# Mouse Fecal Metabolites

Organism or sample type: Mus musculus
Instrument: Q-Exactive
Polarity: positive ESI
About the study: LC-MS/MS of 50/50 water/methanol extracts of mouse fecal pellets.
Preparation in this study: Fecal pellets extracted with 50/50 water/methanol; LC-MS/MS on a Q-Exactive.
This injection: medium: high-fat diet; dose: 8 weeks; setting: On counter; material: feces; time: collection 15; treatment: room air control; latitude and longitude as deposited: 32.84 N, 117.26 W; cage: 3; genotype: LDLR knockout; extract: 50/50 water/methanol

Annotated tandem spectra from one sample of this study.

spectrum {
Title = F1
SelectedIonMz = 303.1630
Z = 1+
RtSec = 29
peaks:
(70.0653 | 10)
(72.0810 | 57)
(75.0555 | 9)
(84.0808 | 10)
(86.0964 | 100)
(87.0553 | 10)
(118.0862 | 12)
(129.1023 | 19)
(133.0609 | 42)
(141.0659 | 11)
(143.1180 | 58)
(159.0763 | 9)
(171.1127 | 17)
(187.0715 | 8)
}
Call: C12H23N4O5+; most likely C12H22N4O5 as [M+H]+. No structure assigned.
Peak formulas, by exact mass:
  70.0653 C4H8N+
  72.0810 C4H10N+
  75.0555 C2H7N2O+
  84.0808 C5H10N+
  86.0964 C5H12N+
  87.0553 C3H7N2O+
  118.0862 C5H12NO2+ loss of C7H11N3O3
  129.1023 C6H13N2O+ loss of C6H10N2O4
  133.0609 C4H9N2O3+ loss of C8H14N2O2
  141.0659 C6H9N2O2+ loss of C6H14N2O3
  143.1180 C7H15N2O+ loss of C5H8N2O4
  159.0763 C6H11N2O3+ loss of C6H12N2O2
  171.1127 C8H15N2O2+ loss of C4H8N2O3
  187.0715 C7H11N2O4+ loss of C5H12N2O

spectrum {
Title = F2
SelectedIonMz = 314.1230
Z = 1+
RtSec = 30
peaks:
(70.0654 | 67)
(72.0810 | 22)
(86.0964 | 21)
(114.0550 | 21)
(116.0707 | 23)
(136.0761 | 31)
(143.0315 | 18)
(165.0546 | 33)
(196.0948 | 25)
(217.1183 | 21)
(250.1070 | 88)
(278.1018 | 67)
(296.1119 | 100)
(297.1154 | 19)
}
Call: C14H20NO7+; most likely C14H19NO7 as [M+H]+. No structure assigned.
Ranked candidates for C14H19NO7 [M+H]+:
  O=C(O)C(Cc1ccc(O)cc1)NCC1(O)OCC(O)C1O (in silico) 17%
  none of these 83%
Peak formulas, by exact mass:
  70.0654 C4H8N+
  72.0810 C4H10N+
  86.0964 C5H12N+
  114.0550 C5H8NO2+
  116.0707 C5H10NO2+ loss of C9H10O5
  136.0761 C8H10NO+ loss of C6H10O6
  165.0546 C9H9O3+ loss of C5H11NO4
  250.1070 C13H16NO4+ loss of CH2O2 + H2O
  278.1018 C14H16NO5+ loss of 2 H2O
  296.1119 C14H18NO6+ loss of H2O

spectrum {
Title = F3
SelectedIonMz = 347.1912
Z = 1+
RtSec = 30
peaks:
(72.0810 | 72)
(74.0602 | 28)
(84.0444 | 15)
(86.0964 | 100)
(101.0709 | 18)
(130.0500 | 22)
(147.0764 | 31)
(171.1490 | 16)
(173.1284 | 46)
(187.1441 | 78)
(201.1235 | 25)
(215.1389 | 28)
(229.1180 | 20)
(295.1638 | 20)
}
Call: C14H27N4O6+; most likely C14H26N4O6 as [M+H]+. No structure assigned.
Peak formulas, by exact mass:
  72.0810 C4H10N+
  74.0602 C3H8NO+
  84.0444 C4H6NO+
  86.0964 C5H12N+
  101.0709 C4H9N2O+
  130.0500 C5H8NO3+
  147.0764 C5H11N2O3+
  171.1490 C9H19N2O+ loss of C5H8N2O5
  173.1284 C8H17N2O2+ loss of C6H10N2O4
  187.1441 C9H19N2O2+ loss of C5H8N2O4
  201.1235 C9H17N2O3+ loss of C5H10N2O3
  215.1389 C10H19N2O3+ loss of C4H8N2O3
  229.1180 C10H17N2O4+ loss of C4H10N2O2
  295.1638 C10H23N4O6+ loss of C4H4

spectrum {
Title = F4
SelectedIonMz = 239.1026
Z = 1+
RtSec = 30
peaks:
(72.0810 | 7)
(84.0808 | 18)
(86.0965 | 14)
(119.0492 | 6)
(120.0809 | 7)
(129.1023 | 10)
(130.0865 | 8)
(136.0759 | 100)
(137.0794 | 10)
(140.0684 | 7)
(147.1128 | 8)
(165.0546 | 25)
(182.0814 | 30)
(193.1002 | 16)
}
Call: Tentative: Gly-Tyr (C11H14N2O4, [M+H]+), NCC(=O)NC(Cc1ccc(O)cc1)C(=O)O, or a close isomer.
Peak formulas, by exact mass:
  72.0810 C4H10N+ loss of C7H5NO4
  84.0808 C5H10N+ loss of C6H5NO4
  86.0965 C5H12N+ loss of C6H3NO4
  119.0492 C8H7O+ loss of C3H8N2O3
  120.0809 C8H10N+ loss of C3H5NO4
  130.0865 C6H12NO2+ loss of C5H3NO2
  136.0759 C8H10NO+ loss of C3H5NO3
  165.0546 C9H9O3+ loss of C2H6N2O
  182.0814 C9H12NO3+ loss of C2H3NO

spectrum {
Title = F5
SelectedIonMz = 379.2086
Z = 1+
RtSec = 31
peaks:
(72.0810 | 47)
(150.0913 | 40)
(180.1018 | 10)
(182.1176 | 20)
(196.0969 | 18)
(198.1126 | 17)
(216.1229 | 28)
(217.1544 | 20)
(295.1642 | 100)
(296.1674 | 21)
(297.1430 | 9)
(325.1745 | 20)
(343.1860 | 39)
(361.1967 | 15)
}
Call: C16H31N2O8+; most likely C16H30N2O8 as [M+H]+. No structure assigned.
Ranked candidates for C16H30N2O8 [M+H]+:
  CC(C)C(NC(=O)C(NCC(=O)C(O)C(O)C(O)CO)C(C)C)C(=O)O (in silico) 12%
  CC(C)C(NC(=O)C(NCC1(O)OC(CO)C(O)C1O)C(C)C)C(=O)O (in silico) 4%
  none of these 84%
Peak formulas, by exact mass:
  72.0810 C4H10N+
  150.0913 C9H12NO+
  180.1018 C10H14NO2+ loss of C6H17NO6
  182.1176 C10H16NO2+ loss of C6H15NO6
  196.0969 C10H14NO3+ loss of C6H17NO5
  198.1126 C10H16NO3+ loss of C6H15NO5
  216.1229 C10H18NO4+ loss of C6H13NO4
  217.1544 C10H21N2O3+ loss of C6H10O5
  295.1642 C15H23N2O4+ loss of CH8O4
  297.1430 C14H21N2O5+ loss of C2H10O3
  325.1745 C16H25N2O5+ loss of 3 H2O
  343.1860 C16H27N2O6+ loss of 2 H2O
  361.1967 C16H29N2O7+ loss of H2O

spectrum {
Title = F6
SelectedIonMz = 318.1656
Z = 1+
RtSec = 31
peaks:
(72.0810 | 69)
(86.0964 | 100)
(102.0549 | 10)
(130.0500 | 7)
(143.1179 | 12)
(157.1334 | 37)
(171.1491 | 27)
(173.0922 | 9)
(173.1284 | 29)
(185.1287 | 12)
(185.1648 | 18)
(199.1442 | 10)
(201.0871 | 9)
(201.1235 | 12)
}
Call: C13H24N3O6+; most likely C13H23N3O6 as [M+H]+. No structure assigned.
Peak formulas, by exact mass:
  72.0810 C4H10N+
  86.0964 C5H12N+
  102.0549 C4H8NO2+
  130.0500 C5H8NO3+ loss of C8H16N2O3
  143.1179 C7H15N2O+ loss of C6H9NO5
  157.1334 C8H17N2O+ loss of C5H7NO5
  171.1491 C9H19N2O+ loss of C4H5NO5
  173.0922 C7H13N2O3+ loss of C6H11NO3
  173.1284 C8H17N2O2+ loss of C5H7NO4
  185.1287 C9H17N2O2+ loss of C4H7NO4
  185.1648 C10H21N2O+ loss of C3H3NO5
  199.1442 C10H19N2O2+ loss of C3H5NO4
  201.0871 C8H13N2O4+ loss of C5H11NO2
  201.1235 C9H17N2O3+ loss of C4H7NO3

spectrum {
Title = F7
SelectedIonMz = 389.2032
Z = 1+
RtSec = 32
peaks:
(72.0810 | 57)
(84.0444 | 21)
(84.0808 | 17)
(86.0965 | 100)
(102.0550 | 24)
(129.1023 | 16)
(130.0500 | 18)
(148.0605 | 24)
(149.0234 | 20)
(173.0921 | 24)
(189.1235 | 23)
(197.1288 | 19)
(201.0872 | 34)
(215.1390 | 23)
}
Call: C16H29N4O7+; most likely C16H28N4O7 as [M+H]+. No structure assigned.
Peak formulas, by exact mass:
  72.0810 C4H10N+
  84.0444 C4H6NO+
  84.0808 C5H10N+
  86.0965 C5H12N+
  102.0550 C4H8NO2+
  129.1023 C6H13N2O+
  130.0500 C5H8NO3+
  148.0605 C5H10NO4+
  149.0234 C8H5O3+
  173.0921 C7H13N2O3+
  189.1235 C8H17N2O3+
  197.1288 C10H17N2O2+ loss of C6H12N2O5
  201.0872 C8H13N2O4+ loss of C8H16N2O3
  215.1390 C10H19N2O3+ loss of C6H10N2O4

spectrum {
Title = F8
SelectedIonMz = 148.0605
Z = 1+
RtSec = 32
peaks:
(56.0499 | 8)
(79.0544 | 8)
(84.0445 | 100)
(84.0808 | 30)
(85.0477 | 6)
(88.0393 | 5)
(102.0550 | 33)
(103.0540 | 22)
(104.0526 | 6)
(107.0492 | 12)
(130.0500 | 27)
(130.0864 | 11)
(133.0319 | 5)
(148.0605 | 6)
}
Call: glutamic acid, NC(CCC(=O)O)C(=O)O; C5H9NO4, [M+H]+. No standard was run. Class: Carboxylic acids and derivatives.
Ranked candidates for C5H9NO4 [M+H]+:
  glutamic acid, NC(CCC(=O)O)C(=O)O 98%
  none of these 2%
Peak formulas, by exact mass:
  56.0499 C3H6N+ loss of C2H4O4
  84.0445 C4H6NO+ loss of CH2O2 + H2O
  88.0393 C3H6NO2+ loss of C2H4O2
  102.0550 C4H8NO2+ loss of CH2O2
  130.0500 C5H8NO3+ loss of H2O
  148.0605 C5H10NO4+ precursor

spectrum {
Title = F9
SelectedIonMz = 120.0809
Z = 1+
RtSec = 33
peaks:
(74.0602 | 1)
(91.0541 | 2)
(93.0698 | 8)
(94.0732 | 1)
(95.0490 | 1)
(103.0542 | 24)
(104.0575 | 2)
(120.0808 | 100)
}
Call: Ion formula C8H10N+; adduct and structure open.
Peak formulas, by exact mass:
  91.0541 C7H7+ loss of CH3N
  93.0698 C7H9+ loss of HCN
  103.0542 C8H7+ loss of NH3
  120.0808 C8H10N+ precursor

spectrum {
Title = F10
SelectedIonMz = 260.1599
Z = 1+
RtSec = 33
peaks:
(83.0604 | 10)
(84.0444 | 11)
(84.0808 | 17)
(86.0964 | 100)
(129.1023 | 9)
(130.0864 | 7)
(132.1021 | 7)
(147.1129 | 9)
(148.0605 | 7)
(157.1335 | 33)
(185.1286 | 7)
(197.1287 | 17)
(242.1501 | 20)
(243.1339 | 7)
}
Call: C11H22N3O4+; most likely C11H21N3O4 as [M+H]+. No structure assigned.
Peak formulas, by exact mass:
  83.0604 C4H7N2+ loss of C7H15NO4
  84.0444 C4H6NO+ loss of C7H16N2O3
  84.0808 C5H10N+ loss of C6H12N2O4
  86.0964 C5H12N+ loss of C6H10N2O4
  129.1023 C6H13N2O+ loss of C5H9NO3
  130.0864 C6H12NO2+ loss of C5H10N2O2
  132.1021 C6H14NO2+ loss of C5H8N2O2
  147.1129 C6H15N2O2+ loss of C5H7NO2
  148.0605 C5H10NO4+ loss of C6H12N2
  157.1335 C8H17N2O+ loss of C3H5NO3
  185.1286 C9H17N2O2+ loss of C2H5NO2
  197.1287 C10H17N2O2+ loss of CH5NO2
  242.1501 C11H20N3O3+ loss of H2O
  243.1339 C11H19N2O4+ loss of NH3

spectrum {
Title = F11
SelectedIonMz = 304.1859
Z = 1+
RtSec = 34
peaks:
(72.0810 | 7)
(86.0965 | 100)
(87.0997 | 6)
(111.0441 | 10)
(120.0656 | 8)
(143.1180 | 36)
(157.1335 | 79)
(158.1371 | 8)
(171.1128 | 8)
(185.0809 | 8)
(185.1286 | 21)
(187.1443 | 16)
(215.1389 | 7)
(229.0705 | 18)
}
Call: C13H26N3O5+; most likely C13H25N3O5 as [M+H]+. No structure assigned.
Ranked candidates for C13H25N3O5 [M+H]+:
  Ile-Ala-Thr, CCC(C)C(N)C(=O)NC(C)C(=O)NC(C(=O)O)C(C)O 24%
  Leu-Ala-Thr, CC(C)CC(N)C(=O)NC(C)C(=O)NC(C(=O)O)C(C)O 6%
  none of these 70%
Peak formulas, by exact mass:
  72.0810 C4H10N+
  86.0965 C5H12N+
  111.0441 C6H7O2+ loss of C7H19N3O3
  120.0656 C4H10NO3+ loss of C9H16N2O2
  143.1180 C7H15N2O+ loss of C6H11NO4
  157.1335 C8H17N2O+ loss of C5H9NO4
  171.1128 C8H15N2O2+ loss of C5H11NO3
  185.0809 C9H13O4+ loss of C4H13N3O
  185.1286 C9H17N2O2+ loss of C4H9NO3
  187.1443 C9H19N2O2+ loss of C4H7NO3
  215.1389 C10H19N2O3+ loss of C3H7NO2

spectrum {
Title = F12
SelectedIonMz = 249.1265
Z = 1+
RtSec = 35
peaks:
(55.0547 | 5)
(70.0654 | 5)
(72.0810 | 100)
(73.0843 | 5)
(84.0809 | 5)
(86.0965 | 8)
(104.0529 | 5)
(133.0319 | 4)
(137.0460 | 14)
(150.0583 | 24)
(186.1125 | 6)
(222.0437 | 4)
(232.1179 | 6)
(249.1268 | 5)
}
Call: C10H20N2O3S, [M+H]+: CSCCC(NC(=O)C(N)C(C)C)C(=O)O or an isomer (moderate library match).
Peak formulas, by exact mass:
  55.0547 C4H7+ loss of C6H14N2O3S
  70.0654 C4H8N+ loss of C6H13NO3S
  72.0810 C4H10N+ loss of C6H11NO3S
  84.0809 C5H10N+ loss of C5H11NO3S
  86.0965 C5H12N+ loss of C5H9NO3S
  104.0529 C4H10NS+ loss of C6H11NO3
  133.0319 C5H9O2S+ loss of C5H12N2O
  150.0583 C5H12NO2S+ loss of C5H9NO
  249.1268 C10H21N2O3S+ precursor

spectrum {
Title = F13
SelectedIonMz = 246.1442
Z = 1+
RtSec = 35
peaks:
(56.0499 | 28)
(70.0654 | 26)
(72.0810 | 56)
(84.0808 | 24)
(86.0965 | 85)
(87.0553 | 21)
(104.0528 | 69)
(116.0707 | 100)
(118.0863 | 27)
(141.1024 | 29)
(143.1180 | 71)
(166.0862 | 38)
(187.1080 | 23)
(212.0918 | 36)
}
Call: C10H20N3O4+; most likely C10H19N3O4 as [M+H]+. No structure assigned.
Ranked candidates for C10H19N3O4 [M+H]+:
  Gly-Leu-Gly, CC(C)CC(NC(=O)CN)C(=O)NCC(=O)O 10%
  Gly-Ile-Gly, CCC(C)C(NC(=O)CN)C(=O)NCC(=O)O 6%
  none of these 84%
Peak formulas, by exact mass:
  56.0499 C3H6N+ loss of C7H14N2O4
  70.0654 C4H8N+ loss of C6H12N2O4
  72.0810 C4H10N+ loss of C6H10N2O4
  84.0808 C5H10N+ loss of C5H10N2O4
  86.0965 C5H12N+ loss of C5H8N2O4
  87.0553 C3H7N2O+ loss of C7H13NO3
  116.0707 C5H10NO2+ loss of C5H10N2O2
  118.0863 C5H12NO2+ loss of C5H8N2O2
  141.1024 C7H13N2O+ loss of C3H7NO3
  143.1180 C7H15N2O+ loss of C3H5NO3
  166.0862 C9H12NO2+ loss of CH8N2O2
  187.1080 C8H15N2O3+ loss of C2H5NO

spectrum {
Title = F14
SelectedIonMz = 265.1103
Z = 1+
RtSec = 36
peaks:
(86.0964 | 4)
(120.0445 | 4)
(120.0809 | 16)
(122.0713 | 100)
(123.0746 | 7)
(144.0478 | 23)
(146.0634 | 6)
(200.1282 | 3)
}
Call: Ion formula C12H17N4OS+; adduct and structure open.
Peak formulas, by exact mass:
  86.0964 C5H12N+ loss of C7H5N3OS
  120.0809 C8H10N+ loss of C4H7N3OS
  122.0713 C6H8N3+ loss of C6H9NOS
  144.0478 C6H10NOS+ loss of C6H7N3
  146.0634 C6H12NOS+ loss of C6H5N3

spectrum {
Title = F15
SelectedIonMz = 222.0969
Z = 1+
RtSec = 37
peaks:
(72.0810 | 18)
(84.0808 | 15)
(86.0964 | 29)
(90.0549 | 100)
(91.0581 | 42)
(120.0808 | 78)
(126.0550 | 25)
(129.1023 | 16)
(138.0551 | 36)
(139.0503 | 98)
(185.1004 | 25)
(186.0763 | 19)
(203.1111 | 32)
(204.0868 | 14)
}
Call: C8H16NO6+; most likely C8H15NO6 as [M+H]+. No structure assigned.
Ranked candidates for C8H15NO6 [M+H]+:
  N-acetylglucosamine, CC(=O)NC1C(O)OC(CO)C(O)C1O 8%
  N-Acetyl-D-Mannosamine, CC(=O)NC(C=O)C(O)C(O)C(O)CO 5%
  none of these 87%
Peak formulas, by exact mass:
  72.0810 C4H10N+ loss of C4H6O6
  84.0808 C5H10N+ loss of C3H6O6
  86.0964 C5H12N+ loss of C3H4O6
  90.0549 C3H8NO2+ loss of C5H8O4
  126.0550 C6H8NO2+ loss of C2H8O4
  138.0551 C7H8NO2+ loss of CH8O4
  186.0763 C8H12NO4+ loss of 2 H2O
  204.0868 C8H14NO5+ loss of H2O

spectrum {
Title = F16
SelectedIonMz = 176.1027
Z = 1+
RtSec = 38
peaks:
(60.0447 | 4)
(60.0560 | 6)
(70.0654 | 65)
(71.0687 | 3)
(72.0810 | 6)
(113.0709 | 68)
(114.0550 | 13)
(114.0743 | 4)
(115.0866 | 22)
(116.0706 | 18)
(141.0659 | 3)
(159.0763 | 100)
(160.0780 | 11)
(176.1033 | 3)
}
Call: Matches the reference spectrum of Citrulline. Formula C6H13N3O3, ion [M+H]+, structure NC(=O)NCCCC(N)C(=O)O.
Peak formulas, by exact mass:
  70.0654 C4H8N+ loss of C2H6N2O3
  113.0709 C5H9N2O+ loss of CH5NO2
  114.0550 C5H8NO2+ loss of CH6N2O
  115.0866 C5H11N2O+ loss of CH3NO2
  116.0706 C5H10NO2+ (*CCCC(N)C(=O)O)
  141.0659 C6H9N2O2+ loss of H2O + NH3
  159.0763 C6H11N2O3+ loss of NH3
  176.1033 C6H14N3O3+ precursor

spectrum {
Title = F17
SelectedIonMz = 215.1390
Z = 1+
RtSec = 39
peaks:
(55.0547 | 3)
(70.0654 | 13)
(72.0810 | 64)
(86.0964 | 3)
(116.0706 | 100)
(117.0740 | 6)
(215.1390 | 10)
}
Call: Level 2: Valylproline | C10H18N2O3 | [M+H]+ | CC(C)C(N)C(=O)N1CCCC1C(=O)O.
Peak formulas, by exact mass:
  55.0547 C4H7+ loss of C6H12N2O3
  70.0654 C4H8N+ pyrrolinium (proline/pyrrolidine immonium)
  72.0810 C4H10N+ valine immonium
  86.0964 C5H12N+ loss of C5H7NO3
  116.0706 C5H10NO2+ (*N1CCCC1C(=O)O)
  215.1390 C10H19N2O3+ precursor

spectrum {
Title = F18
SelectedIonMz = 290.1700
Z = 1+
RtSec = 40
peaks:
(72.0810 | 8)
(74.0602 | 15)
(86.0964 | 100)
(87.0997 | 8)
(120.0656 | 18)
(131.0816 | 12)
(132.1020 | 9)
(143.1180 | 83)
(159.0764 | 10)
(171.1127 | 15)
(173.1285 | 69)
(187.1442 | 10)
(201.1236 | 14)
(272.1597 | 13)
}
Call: C12H24N3O5+; most likely C12H23N3O5 as [M+H]+. No structure assigned.
Ranked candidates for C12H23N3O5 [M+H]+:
  Leu-Ser-Ala, CC(C)CC(N)C(=O)NC(CO)C(=O)NC(C)C(=O)O 8%
  Ser-Leu-Ala, CC(C)CC(NC(=O)C(N)CO)C(=O)NC(C)C(=O)O 7%
  Gly-Leu-Thr, CC(C)CC(NC(=O)CN)C(=O)NC(C(=O)O)C(C)O 6%
  none of these 79%
Peak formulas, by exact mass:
  72.0810 C4H10N+
  74.0602 C3H8NO+
  86.0964 C5H12N+
  120.0656 C4H10NO3+ loss of C8H14N2O2
  131.0816 C5H11N2O2+ loss of C7H13NO3
  132.1020 C6H14NO2+ loss of C6H10N2O3
  143.1180 C7H15N2O+ loss of C5H9NO4
  159.0764 C6H11N2O3+ loss of C6H13NO2
  171.1127 C8H15N2O2+ loss of C4H9NO3
  173.1285 C8H17N2O2+ loss of C4H7NO3
  187.1442 C9H19N2O2+ loss of C3H5NO3
  201.1236 C9H17N2O3+ loss of C3H7NO2
  272.1597 C12H22N3O4+ loss of H2O

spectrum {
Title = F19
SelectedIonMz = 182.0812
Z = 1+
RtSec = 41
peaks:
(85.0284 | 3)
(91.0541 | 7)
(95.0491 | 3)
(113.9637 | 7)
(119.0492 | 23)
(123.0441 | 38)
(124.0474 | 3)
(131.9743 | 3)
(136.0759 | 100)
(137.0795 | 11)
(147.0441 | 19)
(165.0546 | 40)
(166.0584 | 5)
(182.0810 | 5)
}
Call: [M+H]+, C9H11NO3, NC(Cc1ccc(O)cc1)C(=O)O, Tyrosine [level 2].
Peak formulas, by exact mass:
  91.0541 C7H7+ loss of C2H5NO3
  95.0491 C6H7O+ loss of C3H5NO2
  119.0492 C8H7O+ loss of CH5NO2
  123.0441 C7H7O2+ loss of C2H5NO
  136.0759 C8H10NO+ loss of CH2O2
  147.0441 C9H7O2+ loss of H2O + NH3
  165.0546 C9H9O3+ loss of NH3
  182.0810 C9H12NO3+ precursor

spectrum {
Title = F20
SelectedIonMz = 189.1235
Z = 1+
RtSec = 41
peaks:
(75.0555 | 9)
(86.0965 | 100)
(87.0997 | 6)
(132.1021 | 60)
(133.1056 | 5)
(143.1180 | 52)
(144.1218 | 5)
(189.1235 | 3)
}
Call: C8H17N2O3+; most likely C8H16N2O3 as [M+H]+. No structure assigned.
Ranked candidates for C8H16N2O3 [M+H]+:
  Gly-Ile, CCC(C)C(NC(=O)CN)C(=O)O 15%
  Gly-Leu, CC(C)CC(NC(=O)CN)C(=O)O 12%
  none of these 73%
Peak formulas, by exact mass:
  75.0555 C2H7N2O+ loss of C6H10O2
  86.0965 C5H12N+ loss of C3H5NO3
  132.1021 C6H14NO2+ loss of C2H3NO
  143.1180 C7H15N2O+ loss of CH2O2
  189.1235 C8H17N2O3+ precursor

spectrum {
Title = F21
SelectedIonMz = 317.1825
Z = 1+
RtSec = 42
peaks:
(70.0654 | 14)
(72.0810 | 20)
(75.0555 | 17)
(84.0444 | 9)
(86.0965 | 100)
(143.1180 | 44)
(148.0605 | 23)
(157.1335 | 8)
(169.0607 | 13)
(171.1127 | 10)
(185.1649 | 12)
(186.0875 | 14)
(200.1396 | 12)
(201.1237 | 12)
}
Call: C13H25N4O5+; most likely C13H24N4O5 as [M+H]+. No structure assigned. Class: Carboxylic acids and derivatives.
Peak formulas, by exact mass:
  70.0654 C4H8N+
  72.0810 C4H10N+
  75.0555 C2H7N2O+
  84.0444 C4H6NO+
  86.0965 C5H12N+
  143.1180 C7H15N2O+ loss of C6H10N2O4
  148.0605 C5H10NO4+ loss of C8H15N3O
  157.1335 C8H17N2O+ loss of C5H8N2O4
  169.0607 C7H9N2O3+ loss of C6H16N2O2
  171.1127 C8H15N2O2+ loss of C5H10N2O3
  185.1649 C10H21N2O+ loss of C3H4N2O4
  186.0875 C7H12N3O3+ loss of C6H13NO2
  200.1396 C9H18N3O2+ loss of C4H7NO3
  201.1237 C9H17N2O3+ loss of C4H8N2O2

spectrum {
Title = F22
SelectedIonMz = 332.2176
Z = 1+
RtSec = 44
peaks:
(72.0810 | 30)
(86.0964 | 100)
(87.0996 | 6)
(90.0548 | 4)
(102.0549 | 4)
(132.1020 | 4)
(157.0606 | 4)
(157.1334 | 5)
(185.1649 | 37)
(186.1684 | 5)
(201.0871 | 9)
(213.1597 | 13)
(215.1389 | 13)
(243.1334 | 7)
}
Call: C15H30N3O5+; most likely C15H29N3O5 as [M+H]+. No structure assigned.
Peak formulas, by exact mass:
  72.0810 C4H10N+
  86.0964 C5H12N+
  102.0549 C4H8NO2+
  132.1020 C6H14NO2+
  157.0606 C6H9N2O3+ loss of C9H21NO2
  157.1334 C8H17N2O+ loss of C7H13NO4
  185.1649 C10H21N2O+ loss of C5H9NO4
  201.0871 C8H13N2O4+ loss of C7H17NO
  213.1597 C11H21N2O2+ loss of C4H9NO3
  215.1389 C10H19N2O3+ loss of C5H11NO2
  243.1334 C11H19N2O4+ loss of C4H11NO

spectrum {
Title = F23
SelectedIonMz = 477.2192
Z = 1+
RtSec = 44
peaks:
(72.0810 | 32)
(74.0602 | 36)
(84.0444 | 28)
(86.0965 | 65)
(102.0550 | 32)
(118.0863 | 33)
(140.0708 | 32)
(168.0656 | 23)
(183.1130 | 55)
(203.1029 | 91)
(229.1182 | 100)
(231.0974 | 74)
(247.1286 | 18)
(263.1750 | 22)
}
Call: C19H33N4O10+; most likely C19H32N4O10 as [M+H]+. No structure assigned.
Ranked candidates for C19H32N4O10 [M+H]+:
  CC(C)C(NC(=O)C(CCC(=O)O)NC(=O)C(CCC(=O)O)NC(=O)C(N)C(C)O)C(=O)O (in silico) 14%
  none of these 86%
Peak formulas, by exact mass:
  72.0810 C4H10N+
  74.0602 C3H8NO+
  84.0444 C4H6NO+
  86.0965 C5H12N+
  102.0550 C4H8NO2+
  118.0863 C5H12NO2+
  140.0708 C7H10NO2+
  168.0656 C8H10NO3+
  183.1130 C9H15N2O2+
  203.1029 C8H15N2O4+
  229.1182 C10H17N2O4+
  231.0974 C9H15N2O5+
  247.1286 C10H19N2O5+
  263.1750 C15H23N2O2+

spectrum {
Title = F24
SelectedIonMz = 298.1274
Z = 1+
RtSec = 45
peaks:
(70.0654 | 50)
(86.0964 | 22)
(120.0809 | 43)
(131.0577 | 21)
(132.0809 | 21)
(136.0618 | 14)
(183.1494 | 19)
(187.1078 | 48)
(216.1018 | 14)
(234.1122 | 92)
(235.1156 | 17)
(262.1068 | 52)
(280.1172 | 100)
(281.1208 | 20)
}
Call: C14H20NO6+; most likely C14H19NO6 as [M+H]+. No structure assigned.
Ranked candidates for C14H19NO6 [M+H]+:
  O=C(O)C(Cc1ccccc1)NCC1(O)OCC(O)C1O 24%
  O=C(O)C(Cc1ccccc1)NCC(=O)C(O)C(O)CO 19%
  none of these 57%
Peak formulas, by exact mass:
  70.0654 C4H8N+
  86.0964 C5H12N+
  120.0809 C8H10N+ loss of C6H10O6
  132.0809 C9H10N+ loss of C5H10O6
  136.0618 C4H10NO4+ loss of C10H10O2
  216.1018 C13H14NO2+ loss of CH6O4
  234.1122 C13H16NO3+ loss of CH2O2 + H2O
  262.1068 C14H16NO4+ loss of 2 H2O
  280.1172 C14H18NO5+ loss of H2O

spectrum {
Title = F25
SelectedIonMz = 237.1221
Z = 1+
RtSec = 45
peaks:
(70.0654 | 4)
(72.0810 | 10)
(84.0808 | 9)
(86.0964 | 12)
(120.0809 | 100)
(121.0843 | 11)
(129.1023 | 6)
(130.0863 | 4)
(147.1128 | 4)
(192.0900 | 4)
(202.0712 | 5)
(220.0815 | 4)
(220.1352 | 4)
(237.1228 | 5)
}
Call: C12H17N2O3+; most likely C12H16N2O3 as [M+H]+. No structure assigned.
Peak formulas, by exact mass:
  70.0654 C4H8N+ loss of C8H9NO3
  72.0810 C4H10N+ loss of C8H7NO3
  84.0808 C5H10N+ loss of C7H7NO3
  86.0964 C5H12N+ loss of C7H5NO3
  120.0809 C8H10N+ loss of C4H7NO3
  129.1023 C6H13N2O+ loss of C6H4O2
  130.0863 C6H12NO2+ loss of C6H5NO
  237.1228 C12H17N2O3+ precursor

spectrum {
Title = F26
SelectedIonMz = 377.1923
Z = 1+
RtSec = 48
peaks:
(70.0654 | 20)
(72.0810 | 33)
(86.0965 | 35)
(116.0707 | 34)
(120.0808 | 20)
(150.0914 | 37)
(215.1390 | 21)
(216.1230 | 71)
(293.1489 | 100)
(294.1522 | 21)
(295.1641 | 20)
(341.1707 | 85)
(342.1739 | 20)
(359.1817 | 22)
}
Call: C16H29N2O8+; most likely C16H28N2O8 as [M+H]+. No structure assigned.
Peak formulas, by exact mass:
  70.0654 C4H8N+
  72.0810 C4H10N+
  86.0965 C5H12N+
  116.0707 C5H10NO2+
  120.0808 C8H10N+
  150.0914 C9H12NO+
  215.1390 C10H19N2O3+ loss of C6H10O5
  216.1230 C10H18NO4+ loss of C6H11NO4
  293.1489 C15H21N2O4+ loss of CH8O4
  295.1641 C15H23N2O4+ loss of CH6O4
  341.1707 C16H25N2O6+ loss of 2 H2O
  359.1817 C16H27N2O7+ loss of H2O

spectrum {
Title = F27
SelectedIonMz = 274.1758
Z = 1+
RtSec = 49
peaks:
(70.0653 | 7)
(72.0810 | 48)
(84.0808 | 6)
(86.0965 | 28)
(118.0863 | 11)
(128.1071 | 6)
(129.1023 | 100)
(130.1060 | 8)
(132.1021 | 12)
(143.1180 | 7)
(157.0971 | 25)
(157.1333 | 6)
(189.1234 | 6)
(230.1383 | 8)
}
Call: C12H24N3O4+; most likely C12H23N3O4 as [M+H]+. No structure assigned. Class: Carboxylic acids and derivatives.
Peak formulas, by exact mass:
  70.0653 C4H8N+
  72.0810 C4H10N+
  84.0808 C5H10N+ loss of C7H14N2O4
  86.0965 C5H12N+ loss of C7H12N2O4
  118.0863 C5H12NO2+ loss of C7H12N2O2
  128.1071 C7H14NO+ loss of C5H10N2O3
  129.1023 C6H13N2O+ loss of C6H11NO3
  132.1021 C6H14NO2+ loss of C6H10N2O2
  143.1180 C7H15N2O+ loss of C5H9NO3
  157.0971 C7H13N2O2+ loss of C5H11NO2
  157.1333 C8H17N2O+ loss of C4H7NO3
  189.1234 C8H17N2O3+ loss of C4H7NO
  230.1383 C11H20NO4+ loss of CH4N2

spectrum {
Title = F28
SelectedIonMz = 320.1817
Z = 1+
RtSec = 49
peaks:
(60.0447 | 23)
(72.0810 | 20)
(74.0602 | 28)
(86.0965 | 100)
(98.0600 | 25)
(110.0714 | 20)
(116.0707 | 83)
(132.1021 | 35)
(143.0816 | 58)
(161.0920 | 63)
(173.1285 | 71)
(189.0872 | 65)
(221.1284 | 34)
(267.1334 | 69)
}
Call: C13H26N3O6+; most likely C13H25N3O6 as [M+H]+. No structure assigned.
Ranked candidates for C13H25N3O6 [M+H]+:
  Ser-Thr-Ile, CCC(C)C(NC(=O)C(NC(=O)C(N)CO)C(C)O)C(=O)O 8%
  Ser-Thr-Leu, CC(C)CC(NC(=O)C(NC(=O)C(N)CO)C(C)O)C(=O)O 6%
  none of these 86%
Peak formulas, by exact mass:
  60.0447 C2H6NO+
  72.0810 C4H10N+
  74.0602 C3H8NO+
  86.0965 C5H12N+
  98.0600 C5H8NO+
  110.0714 C5H8N3+
  116.0707 C5H10NO2+
  132.1021 C6H14NO2+ loss of C7H12N2O4
  143.0816 C6H11N2O2+ loss of C7H15NO4
  161.0920 C6H13N2O3+ loss of C7H13NO3
  173.1285 C8H17N2O2+ loss of C5H9NO4
  189.0872 C7H13N2O4+ loss of C6H13NO2
  221.1284 C12H17N2O2+ loss of CH9NO4
  267.1334 C13H19N2O4+ loss of 2 H2O + NH3

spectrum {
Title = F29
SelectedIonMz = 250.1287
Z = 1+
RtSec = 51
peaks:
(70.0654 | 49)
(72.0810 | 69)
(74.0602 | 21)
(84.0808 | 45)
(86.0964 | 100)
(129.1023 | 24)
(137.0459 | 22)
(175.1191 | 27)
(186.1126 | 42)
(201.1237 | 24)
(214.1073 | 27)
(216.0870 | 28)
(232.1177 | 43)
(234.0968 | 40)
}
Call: C10H20NO6+; most likely C10H19NO6 as [M+H]+. No structure assigned.
Ranked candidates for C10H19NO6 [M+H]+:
  CC(C)C(NCC(=O)C(O)C(O)CO)C(=O)O 8%
  Conagenin, CC(O)C(C)C(O)C(=O)NC(C)(CO)C(=O)O 5%
  none of these 87%
Peak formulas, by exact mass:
  70.0654 C4H8N+ loss of C6H12O6
  72.0810 C4H10N+ loss of C6H10O6
  74.0602 C3H8NO+ loss of C7H12O5
  84.0808 C5H10N+ loss of C5H10O6
  86.0964 C5H12N+ loss of C5H8O6
  137.0459 C4H9O5+ loss of C6H11NO
  186.1126 C9H16NO3+ loss of CH2O2 + H2O
  214.1073 C10H16NO4+ loss of 2 H2O
  216.0870 C9H14NO5+ loss of CH6O
  232.1177 C10H18NO5+ loss of H2O
  234.0968 C9H16NO6+ loss of CH4

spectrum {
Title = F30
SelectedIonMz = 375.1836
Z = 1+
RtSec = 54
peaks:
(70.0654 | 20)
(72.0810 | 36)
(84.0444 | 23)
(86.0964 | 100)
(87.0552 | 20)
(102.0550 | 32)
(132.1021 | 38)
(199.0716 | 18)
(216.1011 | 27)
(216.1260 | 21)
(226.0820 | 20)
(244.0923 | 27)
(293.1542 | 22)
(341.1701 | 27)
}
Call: C15H27N4O7+; most likely C15H26N4O7 as [M+H]+. No structure assigned.
Ranked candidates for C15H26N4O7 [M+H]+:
  Glu-Asn-Ile, CCC(C)C(NC(=O)C(CC(N)=O)NC(=O)C(N)CCC(=O)O)C(=O)O 6%
  Gln-Asp-Ile, CCC(C)C(NC(=O)C(CC(=O)O)NC(=O)C(N)CCC(N)=O)C(=O)O 4%
  none of these 90%
Peak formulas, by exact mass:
  70.0654 C4H8N+
  72.0810 C4H10N+
  84.0444 C4H6NO+
  86.0964 C5H12N+
  87.0552 C3H7N2O+
  102.0550 C4H8NO2+
  132.1021 C6H14NO2+
  199.0716 C8H11N2O4+ loss of C7H16N2O3
  216.1011 C13H14NO2+ loss of C2H13N3O5
  226.0820 C9H12N3O4+ loss of C6H15NO3
  244.0923 C9H14N3O5+ loss of C6H13NO2
